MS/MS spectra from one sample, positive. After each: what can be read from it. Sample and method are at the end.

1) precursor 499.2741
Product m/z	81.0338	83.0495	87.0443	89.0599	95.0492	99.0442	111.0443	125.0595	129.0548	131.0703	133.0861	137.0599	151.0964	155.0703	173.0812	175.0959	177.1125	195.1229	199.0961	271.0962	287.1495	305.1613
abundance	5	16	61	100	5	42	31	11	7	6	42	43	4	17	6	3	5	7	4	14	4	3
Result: Ion C22H43O12+, likely [M+H]+ of C22H42O12; structure open. Confidence 0.91. RT = 160 s.
Structure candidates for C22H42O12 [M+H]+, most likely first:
- 0.43 OCCOCCOCCOCCOC1COC2C(OCCOCCOCCOCCO)COC12
- 0.11 O=C(CCCCC(=O)OCCOCCOCCOCCO)OCCOCCOCCOCCO
- 0.46 none of these
Annotated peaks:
- 81.0338 C5H5O+
- 83.0495 C5H7O+
- 87.0443 C4H7O2+
- 89.0599 C4H9O2+
- 95.0492 C6H7O+
- 99.0442 C5H7O2+
- 111.0443 C6H7O2+
- 125.0595 C7H9O2+
- 129.0548 C6H9O3+
- 131.0703 C6H11O3+
- 133.0861 C6H13O3+
- 137.0599 C8H9O2+
- 151.0964 C6H15O4+
- 155.0703 C8H11O3+
- 173.0812 C8H13O4+
- 177.1125 C8H17O4+
- 195.1229 C8H19O5+
- 271.0962 C16H15O4+

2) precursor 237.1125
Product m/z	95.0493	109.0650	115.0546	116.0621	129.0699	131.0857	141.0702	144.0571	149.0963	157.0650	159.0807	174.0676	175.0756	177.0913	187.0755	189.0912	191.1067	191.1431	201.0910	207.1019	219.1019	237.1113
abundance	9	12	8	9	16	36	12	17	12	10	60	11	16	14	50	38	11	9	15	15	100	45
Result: Ion C13H17O4+, likely [M+H]+ of C13H16O4; structure open. Confidence 0.91. RT = 164 s.
Annotated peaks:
- 95.0493 C6H7O+
- 109.0650 C7H9O+
- 115.0546 C9H7+
- 129.0699 C10H9+
- 131.0857 C10H11+
- 141.0702 C11H9+
- 144.0571 C10H8O+•
- 149.0963 C10H13O+
- 157.0650 C11H9O+
- 159.0807 C11H11O+
- 174.0676 C11H10O2+•
- 175.0756 C11H11O2+
- 177.0913 C11H13O2+
- 187.0755 C12H11O2+
- 189.0912 C12H13O2+
- 191.1067 C12H15O2+
- 201.0910 C13H13O2+
- 207.1019 C12H15O3+
- 219.1019 C13H15O3+
- 237.1113 C13H17O4+ (precursor)

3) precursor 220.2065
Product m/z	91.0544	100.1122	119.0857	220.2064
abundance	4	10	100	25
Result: Composition C15H26N+; not identified further. Likely class: Benzene and substituted derivatives. Confidence 1.00. RT = 189 s.
Annotated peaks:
- 100.1122 C6H14N+
- 119.0857 C9H11+
- 220.2064 C15H26N+ (precursor)

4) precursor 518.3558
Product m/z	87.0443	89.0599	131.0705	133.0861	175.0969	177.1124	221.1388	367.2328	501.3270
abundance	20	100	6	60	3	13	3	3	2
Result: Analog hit: undecaethylene glycol | OCCOCCOCCOCCOCCOCCOCCOCCOCCOCCOCCO | [M+NH4]+ | delta -1.9793 | +CH2 -O. 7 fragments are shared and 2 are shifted. Ion C23H52NO11+, neutral C23H48O11. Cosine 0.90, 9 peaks. RT = 196 s.
Annotated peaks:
- 87.0443 C4H7O2+
- 89.0599 C4H9O2+
- 131.0705 C6H11O3+
- 133.0861 C6H13O3+
- 175.0969 C8H15O4+
- 177.1124 C8H17O4+
- 221.1388 C10H21O5+
- 501.3270 C23H49O11+

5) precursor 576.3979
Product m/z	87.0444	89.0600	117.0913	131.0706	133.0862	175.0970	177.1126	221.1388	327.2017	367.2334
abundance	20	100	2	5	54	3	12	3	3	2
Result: Ion C26H58NO12+, likely [M+NH4]+ of C26H54O12; structure open. Likely class: Organooxygen compounds. Confidence 0.94. RT = 213 s.
Structure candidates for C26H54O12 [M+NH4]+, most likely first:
- 0.21 COCCOCCOCCOCCOCCOCCOCCOCCOCCOCCOCCOC(C)C
- 0.09 CCCOCCOCCOCCOCCOCCOCCOCCOCCOCCOCCOCCOC
- 0.04 CCCOCCOCCOCCOCC(COCCOCCOCCOC)OCCOCCOCCOC
- 0.66 none of these
Annotated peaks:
- 87.0444 C4H7O2+
- 89.0600 C4H9O2+
- 131.0706 C6H11O3+
- 133.0862 C6H13O3+
- 177.1126 C8H17O4+

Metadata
Organism listed for the study: Homo sapiens
Acquired on: Q Exactive
Study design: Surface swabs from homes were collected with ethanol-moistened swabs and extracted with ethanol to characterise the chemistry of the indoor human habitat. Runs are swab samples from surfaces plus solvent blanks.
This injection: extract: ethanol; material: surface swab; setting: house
Project: Homechem LCMS data
